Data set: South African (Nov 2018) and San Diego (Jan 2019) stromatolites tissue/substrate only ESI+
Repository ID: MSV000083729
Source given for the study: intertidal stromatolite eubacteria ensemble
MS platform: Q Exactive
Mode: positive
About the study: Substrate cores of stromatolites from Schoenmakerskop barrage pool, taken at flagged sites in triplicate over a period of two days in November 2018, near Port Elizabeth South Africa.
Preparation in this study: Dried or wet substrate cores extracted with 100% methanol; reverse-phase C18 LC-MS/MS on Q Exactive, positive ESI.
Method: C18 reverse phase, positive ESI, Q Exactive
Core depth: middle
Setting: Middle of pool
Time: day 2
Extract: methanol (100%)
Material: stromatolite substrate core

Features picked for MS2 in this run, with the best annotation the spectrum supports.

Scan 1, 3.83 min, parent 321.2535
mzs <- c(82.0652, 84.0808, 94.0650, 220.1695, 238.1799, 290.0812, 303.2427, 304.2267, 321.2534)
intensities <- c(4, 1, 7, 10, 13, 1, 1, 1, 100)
label <- c("C5H8N+", "C5H10N+", "C6H8N+", "C14H22NO+ (C5H11NO lost)", "C14H24NO2+ (C5H9N lost)", NA, "C19H31N2O+ (H2O lost)", "C19H30NO2+ (NH3 lost)", "precursor")
Annotation: Best ion formula, uncertain: C19H33N2O2+. Confidence 0.82.

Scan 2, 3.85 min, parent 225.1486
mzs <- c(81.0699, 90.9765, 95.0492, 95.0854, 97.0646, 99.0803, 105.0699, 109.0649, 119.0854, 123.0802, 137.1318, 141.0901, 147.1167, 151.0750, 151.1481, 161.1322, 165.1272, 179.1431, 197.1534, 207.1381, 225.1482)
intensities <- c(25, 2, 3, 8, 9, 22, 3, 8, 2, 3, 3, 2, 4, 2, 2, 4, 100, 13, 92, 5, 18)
label <- c("C6H9+ (C7H12O3 lost)", NA, NA, "C7H11+ (C6H10O3 lost)", "C6H9O+ (C7H12O2 lost)", "C6H11O+ (C7H10O2 lost)", NA, "C7H9O+ (C6H12O2 lost)", NA, NA, NA, NA, "C11H15+ (C2H6O3 lost)", NA, NA, NA, "C11H17O+ (C2H4O2 lost)", "C12H19O+ (CH2O2 lost)", "C12H21O2+ (CO lost)", "C13H19O2+ (H2O lost)", "precursor")
Annotation: Composition C13H21O3+; not identified further. Confidence 1.00.

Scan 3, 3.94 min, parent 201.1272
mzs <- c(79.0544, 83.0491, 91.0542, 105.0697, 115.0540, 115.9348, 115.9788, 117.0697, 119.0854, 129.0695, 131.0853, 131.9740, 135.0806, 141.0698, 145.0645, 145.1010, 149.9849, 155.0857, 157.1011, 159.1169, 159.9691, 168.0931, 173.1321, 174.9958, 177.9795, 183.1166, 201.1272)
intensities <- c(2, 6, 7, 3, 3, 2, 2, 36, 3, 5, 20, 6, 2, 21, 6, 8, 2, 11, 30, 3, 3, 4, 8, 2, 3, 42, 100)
label <- c("C6H7+ (C8H10O lost)", "C5H7O+ (C9H10 lost)", "C7H7+ (C7H10O lost)", "C8H9+ (C6H8O lost)", "C9H7+ (C5H10O lost)", NA, NA, "C9H9+ (C5H8O lost)", "C9H11+ (C5H6O lost)", "C10H9+ (C4H8O lost)", "C10H11+ (C4H6O lost)", NA, "C9H11O+ (C5H6 lost)", "C11H9+ (C3H8O lost)", "C10H9O+ (C4H8 lost)", "C11H13+ (C3H4O lost)", NA, "C12H11+ (C2H6O lost)", "C12H13+ (C2H4O lost)", "C12H15+ (C2H2O lost)", NA, NA, "C13H17+ (CO lost)", NA, NA, "C14H15+ (H2O lost)", "precursor")
Annotation: Composition C14H17O+; not identified further. Confidence 1.00.

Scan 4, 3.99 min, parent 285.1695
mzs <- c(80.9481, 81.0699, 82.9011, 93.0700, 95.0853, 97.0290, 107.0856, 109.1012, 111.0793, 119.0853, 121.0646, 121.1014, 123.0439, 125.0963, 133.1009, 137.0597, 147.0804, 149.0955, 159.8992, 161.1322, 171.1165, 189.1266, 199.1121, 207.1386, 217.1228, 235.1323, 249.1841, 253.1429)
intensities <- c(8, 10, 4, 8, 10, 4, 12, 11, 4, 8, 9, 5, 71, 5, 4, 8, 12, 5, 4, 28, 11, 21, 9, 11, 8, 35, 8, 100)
label <- c(NA, "C6H9+", NA, "C7H9+ (C8H16O5 lost)", "C7H11+ (C8H14O5 lost)", "C5H5O2+ (C10H20O3 lost)", "C8H11+ (C7H14O5 lost)", "C8H13+ (C7H12O5 lost)", NA, "C9H11+ (C6H14O5 lost)", "C8H9O+ (C7H16O4 lost)", "C9H13+ (C6H12O5 lost)", "C7H7O2+ (C8H18O3 lost)", "C8H13O+ (C7H12O4 lost)", NA, "C8H9O2+ (C7H16O3 lost)", "C10H11O+ (C5H14O4 lost)", "C10H13O+ (C5H12O4 lost)", NA, "C12H17+ (C3H8O5 lost)", "C13H15+ (C2H10O5 lost)", "C13H17O+ (C2H8O4 lost)", "C14H15O+ (CH10O4 lost)", "C13H19O2+ (C2H6O3 lost)", "C14H17O2+ (CH8O3 lost)", "C14H19O3+ (CH6O2 lost)", NA, "C14H21O4+ (CH4O lost)")
Annotation: C15H25O5+; most likely C15H24O5 as [M+H]+. No structure assigned. Confidence 0.97.

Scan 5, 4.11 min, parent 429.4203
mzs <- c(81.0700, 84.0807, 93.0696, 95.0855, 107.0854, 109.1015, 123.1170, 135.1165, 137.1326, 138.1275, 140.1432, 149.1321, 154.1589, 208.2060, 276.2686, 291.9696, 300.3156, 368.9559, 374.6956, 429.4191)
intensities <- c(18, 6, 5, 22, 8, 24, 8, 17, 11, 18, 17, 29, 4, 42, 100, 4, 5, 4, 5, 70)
label <- c("C6H9+", "C5H10N+", "C7H9+", "C7H11+", "C8H11+", "C8H13+", "C9H15+", "C10H15+", "C10H17+", "C9H16N+", "C9H18N+", "C11H17+", "C10H20N+", "C14H26N+", "C19H34N+ (C10H19N lost)", NA, NA, NA, NA, "precursor")
Annotation: Composition C29H53N2+; not identified further. Confidence 1.00.

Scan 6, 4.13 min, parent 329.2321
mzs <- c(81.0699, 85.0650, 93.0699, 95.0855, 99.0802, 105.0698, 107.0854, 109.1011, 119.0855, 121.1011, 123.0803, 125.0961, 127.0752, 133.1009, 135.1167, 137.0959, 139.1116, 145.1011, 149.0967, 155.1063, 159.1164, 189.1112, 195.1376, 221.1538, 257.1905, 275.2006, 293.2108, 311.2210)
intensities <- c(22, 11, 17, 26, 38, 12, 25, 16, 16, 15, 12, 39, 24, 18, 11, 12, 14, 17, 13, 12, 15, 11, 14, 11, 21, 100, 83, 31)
label <- c("C6H9+", "C5H9O+", "C7H9+", "C7H11+", "C6H11O+", "C8H9+", "C8H11+", "C8H13+", "C9H11+", "C9H13+", "C8H11O+", "C8H13O+", "C7H11O2+", "C10H13+ (C8H20O5 lost)", "C10H15+ (C8H18O5 lost)", "C9H13O+ (C9H20O4 lost)", "C9H15O+ (C9H18O4 lost)", "C11H13+ (C7H20O5 lost)", "C10H13O+ (C8H20O4 lost)", "C9H15O2+ (C9H18O3 lost)", "C12H15+ (C6H18O5 lost)", "C9H17O4+ (C9H16O lost)", "C12H19O2+ (C6H14O3 lost)", NA, "C18H25O+ (H8O4 lost)", "C18H27O2+ (3 H2O lost)", "C18H29O3+ (2 H2O lost)", "C18H31O4+ (H2O lost)")
Annotation: Composition C18H33O5+; not identified further. Likely class: Fatty Acyls. Confidence 1.00.

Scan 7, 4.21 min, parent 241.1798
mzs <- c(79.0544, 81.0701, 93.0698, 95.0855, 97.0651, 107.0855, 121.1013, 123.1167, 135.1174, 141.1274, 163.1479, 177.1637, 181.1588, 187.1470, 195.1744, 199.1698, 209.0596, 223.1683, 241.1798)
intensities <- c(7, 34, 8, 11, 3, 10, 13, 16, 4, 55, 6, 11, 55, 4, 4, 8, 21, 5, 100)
label <- c("C6H7+ (C8H18O3 lost)", "C6H9+ (C8H16O3 lost)", "C7H9+ (C7H16O3 lost)", "C7H11+ (C7H14O3 lost)", "C6H9O+ (C8H16O2 lost)", "C8H11+ (C6H14O3 lost)", "C9H13+ (C5H12O3 lost)", "C9H15+ (C5H10O3 lost)", "C10H15+ (C4H10O3 lost)", "C9H17O+ (C5H8O2 lost)", "C12H19+ (C2H6O3 lost)", "C13H21+ (CH2O2 + H2O lost)", "C12H21O+ (C2H4O2 lost)", "C14H19+ (3 H2O lost)", "C13H23O+ (CH2O2 lost)", "C12H23O2+ (C2H2O lost)", NA, "C14H23O2+ (H2O lost)", "precursor")
Annotation: Composition C14H25O3+; not identified further. Confidence 0.99.

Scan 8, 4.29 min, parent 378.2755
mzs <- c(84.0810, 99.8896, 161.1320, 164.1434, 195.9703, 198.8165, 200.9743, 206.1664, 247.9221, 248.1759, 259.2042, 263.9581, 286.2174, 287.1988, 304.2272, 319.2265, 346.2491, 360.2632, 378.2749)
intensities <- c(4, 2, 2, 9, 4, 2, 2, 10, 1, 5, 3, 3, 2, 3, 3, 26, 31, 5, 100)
label <- c("C5H10N+", NA, "C12H17+", "C11H18N+", NA, NA, NA, "C14H22O+•", NA, "C14H22N3O+ (C7H14O2 lost)", NA, NA, "C19H28NO+ (C2H8N2O2 lost)", "C17H25N3O+•", "C19H30NO2+ (C2H6N2O lost)", "C20H31O3+ (CH5N3 lost)", "C20H32N3O2+ (CH4O lost)", "C21H34N3O2+ (H2O lost)", "precursor")
Annotation: C21H36N3O3+; most likely C21H35N3O3 as [M+H]+. No structure assigned. Confidence 0.96.

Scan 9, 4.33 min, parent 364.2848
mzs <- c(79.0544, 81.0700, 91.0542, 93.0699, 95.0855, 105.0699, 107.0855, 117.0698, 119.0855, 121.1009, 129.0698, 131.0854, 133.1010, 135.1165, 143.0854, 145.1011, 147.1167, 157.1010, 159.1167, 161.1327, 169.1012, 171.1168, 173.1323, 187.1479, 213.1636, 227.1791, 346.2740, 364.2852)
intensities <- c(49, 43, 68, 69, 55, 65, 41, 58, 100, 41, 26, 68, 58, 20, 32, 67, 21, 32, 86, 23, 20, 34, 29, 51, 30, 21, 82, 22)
label <- c("C6H7+", "C6H9+", "C7H7+", "C7H9+", "C7H11+", "C8H9+", "C8H11+", "C9H9+", "C9H11+", "C9H13+", "C10H9+", "C10H11+", "C10H13+", "C10H15+", "C11H11+", "C11H13+", "C11H15+", "C12H13+", "C12H15+", "C12H17+", "C13H13+ (C9H25NO3 lost)", "C13H15+ (C9H23NO3 lost)", "C13H17+ (C9H21NO3 lost)", "C14H19+ (C8H19NO3 lost)", NA, NA, "C22H36NO2+ (H2O lost)", "precursor")
Annotation: Composition C22H38NO3+; not identified further. Confidence 1.00.

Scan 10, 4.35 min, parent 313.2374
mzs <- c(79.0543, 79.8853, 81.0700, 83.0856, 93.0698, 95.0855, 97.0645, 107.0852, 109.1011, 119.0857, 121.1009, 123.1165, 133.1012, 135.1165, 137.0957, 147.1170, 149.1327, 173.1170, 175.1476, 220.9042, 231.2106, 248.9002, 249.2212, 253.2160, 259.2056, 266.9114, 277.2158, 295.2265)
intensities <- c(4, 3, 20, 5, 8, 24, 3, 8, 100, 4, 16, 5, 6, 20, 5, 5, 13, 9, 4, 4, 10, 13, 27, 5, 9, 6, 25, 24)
label <- c("C6H7+", NA, "C6H9+", "C6H11+", "C7H9+", "C7H11+", NA, "C8H11+", "C8H13+", "C9H11+ (C9H22O4 lost)", "C9H13+ (C9H20O4 lost)", "C9H15+ (C9H18O4 lost)", "C10H13+ (C8H20O4 lost)", "C10H15+ (C8H18O4 lost)", "C9H13O+ (C9H20O3 lost)", "C11H15+ (C7H18O4 lost)", "C11H17+ (C7H16O4 lost)", "C9H17O3+ (C9H16O lost)", NA, NA, "C17H27+ (CH6O4 lost)", NA, "C17H29O+ (CH2O2 + H2O lost)", "C16H29O2+ (C2H4O2 lost)", "C18H27O+ (3 H2O lost)", NA, "C18H29O2+ (2 H2O lost)", "C18H31O3+ (H2O lost)")
Annotation: C18H33O4+; most likely C18H32O4 as [M+H]+. No structure assigned. Confidence 0.72.

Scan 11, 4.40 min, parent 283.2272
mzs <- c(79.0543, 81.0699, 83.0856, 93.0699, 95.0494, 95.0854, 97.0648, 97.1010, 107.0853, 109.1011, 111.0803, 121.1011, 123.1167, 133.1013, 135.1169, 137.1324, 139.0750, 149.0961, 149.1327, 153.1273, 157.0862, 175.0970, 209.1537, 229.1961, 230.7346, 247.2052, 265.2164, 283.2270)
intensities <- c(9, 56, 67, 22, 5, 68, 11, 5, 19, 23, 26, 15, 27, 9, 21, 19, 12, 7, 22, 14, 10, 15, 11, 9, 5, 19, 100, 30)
label <- c("C6H7+", "C6H9+", "C6H11+", "C7H9+ (C10H22O3 lost)", "C6H7O+ (C11H24O2 lost)", "C7H11+ (C10H20O3 lost)", "C6H9O+ (C11H22O2 lost)", "C7H13+ (C10H18O3 lost)", "C8H11+ (C9H20O3 lost)", "C8H13+ (C9H18O3 lost)", "C7H11O+ (C10H20O2 lost)", "C9H13+ (C8H18O3 lost)", "C9H15+ (C8H16O3 lost)", NA, "C10H15+ (C7H16O3 lost)", "C10H17+ (C7H14O3 lost)", "C8H11O2+ (C9H20O lost)", "C10H13O+ (C7H18O2 lost)", "C11H17+ (C6H14O3 lost)", "C10H17O+ (C7H14O2 lost)", NA, NA, "C13H21O2+ (C4H10O lost)", NA, NA, "C17H27O+ (2 H2O lost)", "C17H29O2+ (H2O lost)", "precursor")
Annotation: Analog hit: FA 16:1 | [M+H]+ | delta +27.9949 | +CO. Likely C17H30O3, observed as [M+H]+. Treat the relationship as a lead only.

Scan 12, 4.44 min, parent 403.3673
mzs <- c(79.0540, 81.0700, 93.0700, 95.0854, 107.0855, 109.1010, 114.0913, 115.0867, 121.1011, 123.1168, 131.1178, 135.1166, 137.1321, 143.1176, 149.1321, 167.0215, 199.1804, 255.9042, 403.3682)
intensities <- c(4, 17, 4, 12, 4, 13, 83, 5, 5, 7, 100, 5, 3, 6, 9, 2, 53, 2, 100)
label <- c(NA, "C6H9+", "C7H9+", "C7H11+", NA, "C8H13+", "C6H12NO+", "C5H11N2O+", "C9H13+", "C9H15+", "C6H15N2O+", "C10H15+", NA, "C7H15N2O+", "C11H17+", NA, "C11H23N2O+", NA, "precursor")
Annotation: C26H47N2O+; most likely C26H46N2O as [M+H]+. No structure assigned. Likely class: Prenol lipids. Confidence 0.99.
Possible structures for C26H46N2O [M+H]+ (probability): CC(=O)NCCCCN(CC=C(C)C)CC=C(C)CCC=C(C)CCC=C(C)C (in silico): 0.16; other: 0.84

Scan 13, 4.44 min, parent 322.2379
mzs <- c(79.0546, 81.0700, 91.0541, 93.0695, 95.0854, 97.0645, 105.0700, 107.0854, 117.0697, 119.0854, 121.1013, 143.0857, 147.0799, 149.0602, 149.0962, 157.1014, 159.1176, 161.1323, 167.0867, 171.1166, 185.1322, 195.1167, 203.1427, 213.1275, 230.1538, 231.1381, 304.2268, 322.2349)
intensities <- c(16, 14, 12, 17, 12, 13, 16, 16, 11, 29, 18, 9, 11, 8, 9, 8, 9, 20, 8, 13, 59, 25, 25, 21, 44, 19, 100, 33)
label <- c("C6H7+", "C6H9+", "C7H7+", "C7H9+", "C7H11+", "C6H9O+", "C8H9+", "C8H11+", "C9H9+", "C9H11+", "C9H13+", "C11H11+ (C8H21NO3 lost)", "C10H11O+ (C9H21NO2 lost)", "C9H9O2+ (C10H23NO lost)", "C10H13O+ (C9H19NO2 lost)", "C12H13+ (C7H19NO3 lost)", "C12H15+ (C7H17NO3 lost)", "C12H17+ (C7H15NO3 lost)", NA, "C13H15+ (C6H17NO3 lost)", NA, NA, "C14H19O+ (C5H13NO2 lost)", NA, NA, NA, "C19H30NO2+ (H2O lost)", "precursor")
Annotation: C19H32NO3+; most likely C19H31NO3 as [M+H]+. No structure assigned. Confidence 0.70.

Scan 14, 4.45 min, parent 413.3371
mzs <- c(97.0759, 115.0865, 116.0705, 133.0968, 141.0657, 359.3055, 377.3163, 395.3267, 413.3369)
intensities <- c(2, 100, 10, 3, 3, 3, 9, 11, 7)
label <- c(NA, "C5H11N2O+", "C5H10NO2+", NA, NA, NA, "C23H41N2O2+ (2 H2O lost)", "C23H43N2O3+ (H2O lost)", "precursor")
Annotation: C23H45N2O4+; most likely C23H44N2O4 as [M+H]+. No structure assigned. Likely class: Carboxylic acids and derivatives. Confidence 0.94.

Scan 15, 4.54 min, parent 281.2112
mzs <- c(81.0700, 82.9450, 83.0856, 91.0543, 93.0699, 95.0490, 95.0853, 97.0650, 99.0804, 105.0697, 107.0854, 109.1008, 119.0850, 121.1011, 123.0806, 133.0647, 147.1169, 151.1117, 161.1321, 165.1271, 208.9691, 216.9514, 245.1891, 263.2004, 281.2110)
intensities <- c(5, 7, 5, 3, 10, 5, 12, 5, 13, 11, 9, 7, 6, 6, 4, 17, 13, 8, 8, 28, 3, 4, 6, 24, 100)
label <- c("C6H9+", NA, "C6H11+ (C11H18O3 lost)", "C7H7+ (C10H22O3 lost)", "C7H9+ (C10H20O3 lost)", "C6H7O+ (C11H22O2 lost)", "C7H11+ (C10H18O3 lost)", "C6H9O+ (C11H20O2 lost)", "C6H11O+ (C11H18O2 lost)", "C8H9+ (C9H20O3 lost)", "C8H11+ (C9H18O3 lost)", "C8H13+ (C9H16O3 lost)", "C9H11+ (C8H18O3 lost)", "C9H13+ (C8H16O3 lost)", "C8H11O+ (C9H18O2 lost)", "C9H9O+ (C8H20O2 lost)", "C11H15+ (C6H14O3 lost)", "C10H15O+ (C7H14O2 lost)", "C12H17+ (C5H12O3 lost)", "C11H17O+ (C6H12O2 lost)", NA, NA, "C17H25O+ (2 H2O lost)", "C17H27O2+ (H2O lost)", "precursor")
Annotation: Composition C17H29O3+; not identified further. Confidence 1.00.

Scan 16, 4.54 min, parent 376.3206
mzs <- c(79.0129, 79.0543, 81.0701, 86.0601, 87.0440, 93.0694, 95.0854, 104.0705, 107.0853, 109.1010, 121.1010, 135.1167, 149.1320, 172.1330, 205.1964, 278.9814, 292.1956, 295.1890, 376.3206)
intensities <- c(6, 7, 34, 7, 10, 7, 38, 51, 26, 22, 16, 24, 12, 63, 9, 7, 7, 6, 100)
label <- c(NA, "C6H7+", "C6H9+", "C4H8NO+", "C4H7O2+", "C7H9+", "C7H11+", "C4H10NO2+", "C8H11+", "C8H13+", "C9H13+", "C10H15+", "C11H17+", "C9H18NO2+", NA, NA, NA, NA, "precursor")
Annotation: C24H42NO2+; most likely C24H41NO2 as [M+H]+. No structure assigned. Confidence 0.92.

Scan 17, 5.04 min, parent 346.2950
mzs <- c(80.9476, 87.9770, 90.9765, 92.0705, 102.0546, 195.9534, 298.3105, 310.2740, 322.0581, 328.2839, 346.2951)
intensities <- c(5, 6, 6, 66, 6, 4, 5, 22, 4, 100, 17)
label <- c(NA, NA, NA, "C3H10NO2+", "C4H8NO2+", NA, NA, "C19H36NO2+ (2 H2O lost)", NA, "C19H38NO3+ (H2O lost)", "precursor")
Annotation: C19H40NO4+; most likely C19H39NO4 as [M+H]+. No structure assigned. Confidence 0.99.
Possible structures for C19H39NO4 [M+H]+ (probability): CCCCCCCCCCCCCCC(O)C(=O)NC(CO)CO (in silico): 0.14; other: 0.86

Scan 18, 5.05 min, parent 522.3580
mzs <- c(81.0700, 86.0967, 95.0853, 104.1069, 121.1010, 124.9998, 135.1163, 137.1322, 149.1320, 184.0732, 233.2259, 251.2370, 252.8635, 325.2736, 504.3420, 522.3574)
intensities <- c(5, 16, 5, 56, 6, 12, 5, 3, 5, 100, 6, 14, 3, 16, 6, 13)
label <- c("C6H9+", "C5H12N+", "C7H11+", "C5H14NO+", "C9H13+", "C2H6O4P+", "C10H15+", NA, "C11H17+", "C5H15NO4P+", "C17H29+", "C17H31O+", NA, "C20H37O3+ (C6H16NO4P lost)", NA, "precursor")
Annotation: Composition C26H53NO7P+; not identified further. Likely class: Glycerophospholipids. Confidence 1.00.

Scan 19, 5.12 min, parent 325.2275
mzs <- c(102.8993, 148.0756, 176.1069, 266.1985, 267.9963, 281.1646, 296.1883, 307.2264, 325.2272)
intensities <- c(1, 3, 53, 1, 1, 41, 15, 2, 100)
label <- c(NA, "C9H10NO+ (C12H19N lost)", "C11H14NO+ (C10H15N lost)", NA, NA, "C18H21N2O+ (C3H8 lost)", "C19H24N2O+•", NA, "precursor")
Annotation: Composition C21H29N2O+; not identified further. Likely class: Benzene and substituted derivatives. Confidence 1.00.

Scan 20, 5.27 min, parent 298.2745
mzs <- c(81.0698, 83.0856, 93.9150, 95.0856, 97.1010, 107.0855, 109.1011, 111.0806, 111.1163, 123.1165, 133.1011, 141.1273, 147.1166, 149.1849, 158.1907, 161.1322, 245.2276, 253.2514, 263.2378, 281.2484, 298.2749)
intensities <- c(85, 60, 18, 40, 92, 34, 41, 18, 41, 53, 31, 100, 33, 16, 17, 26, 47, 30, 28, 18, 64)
label <- c("C6H9+", "C6H11+", NA, "C7H11+", "C7H13+", "C8H11+ (C10H25NO2 lost)", "C8H13+ (C10H23NO2 lost)", "C7H11O+ (C11H25NO lost)", "C8H15+ (C10H21NO2 lost)", "C9H15+ (C9H21NO2 lost)", "C10H13+ (C8H23NO2 lost)", "C9H17O+ (C9H19NO lost)", "C11H15+ (C7H21NO2 lost)", NA, "C10H24N+ (C8H12O2 lost)", "C12H17+ (C6H19NO2 lost)", NA, "C17H33O+ (CH3NO lost)", "C18H31O+ (H2O + NH3 lost)", "C18H33O2+ (NH3 lost)", "precursor")
Annotation: Composition C18H36NO2+; not identified further. Likely class: Fatty Acyls. Confidence 1.00.

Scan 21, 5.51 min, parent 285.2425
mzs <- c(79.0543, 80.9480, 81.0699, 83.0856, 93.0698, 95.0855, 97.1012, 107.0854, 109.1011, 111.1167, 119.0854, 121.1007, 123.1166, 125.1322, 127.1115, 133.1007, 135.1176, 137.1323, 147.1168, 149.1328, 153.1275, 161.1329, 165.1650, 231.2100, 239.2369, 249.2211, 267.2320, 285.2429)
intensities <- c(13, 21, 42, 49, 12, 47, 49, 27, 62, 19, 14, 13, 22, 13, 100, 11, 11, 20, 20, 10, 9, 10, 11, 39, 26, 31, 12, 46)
label <- c("C6H7+", NA, "C6H9+", "C6H11+", "C7H9+ (C10H24O3 lost)", "C7H11+ (C10H22O3 lost)", "C7H13+ (C10H20O3 lost)", "C8H11+ (C9H22O3 lost)", "C8H13+ (C9H20O3 lost)", "C8H15+ (C9H18O3 lost)", "C9H11+ (C8H22O3 lost)", "C9H13+ (C8H20O3 lost)", "C9H15+ (C8H18O3 lost)", "C9H17+ (C8H16O3 lost)", "C8H15O+ (C9H18O2 lost)", "C10H13+ (C7H20O3 lost)", "C10H15+ (C7H18O3 lost)", "C10H17+ (C7H16O3 lost)", "C11H15+ (C6H18O3 lost)", "C11H17+ (C6H16O3 lost)", "C10H17O+ (C7H16O2 lost)", NA, NA, "C17H27+ (3 H2O lost)", "C16H31O+ (CH2O2 lost)", "C17H29O+ (2 H2O lost)", "C17H31O2+ (H2O lost)", "precursor")
Annotation: Composition C17H33O3+; not identified further. Confidence 1.00.

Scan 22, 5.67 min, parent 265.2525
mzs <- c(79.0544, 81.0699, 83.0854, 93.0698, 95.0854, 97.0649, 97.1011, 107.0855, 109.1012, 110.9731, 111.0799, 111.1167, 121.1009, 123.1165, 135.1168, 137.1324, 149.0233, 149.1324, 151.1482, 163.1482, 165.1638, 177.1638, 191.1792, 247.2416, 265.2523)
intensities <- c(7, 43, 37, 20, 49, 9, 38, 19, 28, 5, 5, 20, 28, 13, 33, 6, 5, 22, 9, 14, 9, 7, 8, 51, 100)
label <- c("C6H7+ (C12H26O lost)", "C6H9+ (C12H24O lost)", "C6H11+ (C12H22O lost)", "C7H9+ (C11H24O lost)", "C7H11+ (C11H22O lost)", "C6H9O+ (C12H24 lost)", "C7H13+ (C11H20O lost)", "C8H11+ (C10H22O lost)", "C8H13+ (C10H20O lost)", NA, "C7H11O+ (C11H22 lost)", "C8H15+ (C10H18O lost)", "C9H13+ (C9H20O lost)", "C9H15+ (C9H18O lost)", "C10H15+ (C8H18O lost)", "C10H17+ (C8H16O lost)", NA, "C11H17+ (C7H16O lost)", "C11H19+ (C7H14O lost)", "C12H19+ (C6H14O lost)", "C12H21+ (C6H12O lost)", "C13H21+ (C5H12O lost)", "C14H23+ (C4H10O lost)", "C18H31+ (H2O lost)", "precursor")
Annotation: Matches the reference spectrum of FA 18:1: C18H34O2, ion [M+H-H2O]+. Class: fatty acid.
